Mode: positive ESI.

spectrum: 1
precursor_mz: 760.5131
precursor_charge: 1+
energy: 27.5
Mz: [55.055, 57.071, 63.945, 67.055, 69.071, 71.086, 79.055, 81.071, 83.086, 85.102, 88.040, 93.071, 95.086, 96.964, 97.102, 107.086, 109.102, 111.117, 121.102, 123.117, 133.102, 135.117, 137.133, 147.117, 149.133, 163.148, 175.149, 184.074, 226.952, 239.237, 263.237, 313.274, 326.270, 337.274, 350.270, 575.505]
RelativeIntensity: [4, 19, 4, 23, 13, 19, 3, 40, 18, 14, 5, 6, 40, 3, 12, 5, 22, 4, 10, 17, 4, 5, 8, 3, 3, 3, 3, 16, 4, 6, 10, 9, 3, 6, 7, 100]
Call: phosphatidylserine; PS 34:2; C40H74NO10P; [M+H]+. RT 8.5 min.
Peak formulas, by exact mass: 575.505 C37H67O4+; 350.270 C21H36NO3+; 337.274 C21H37O3+; 313.274 C19H37O3+; 263.237 C18H31O+; 239.237 C16H31O+; 137.133 C10H17+; 135.117 C10H15+; 123.117 C9H15+; 121.102 C9H13+; 109.102 C8H13+; 107.086 C8H11+; 97.102 C7H13+; 95.086 C7H11+; 93.071 C7H9+; 88.040 C3H6NO2+; 85.102 C6H13+; 83.086 C6H11+; 81.071 C6H9+; 71.086 C5H11+; 69.071 C5H9+; 67.055 C5H7+; 57.071 C4H9+

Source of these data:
Sample origin: Homo sapiens
MS platform: Thermo Q Exactive Orbitrap
Clinical group: healthy
Material: adipose tissue
Extract: acetonitrile phase (polar lipids)
This injection: sample source: Gluteal WAT; chromatography: Reversed phase; Thermo Accucore C18 (150 x 2.1mm,2.6um); extraction phase: ACN
Project: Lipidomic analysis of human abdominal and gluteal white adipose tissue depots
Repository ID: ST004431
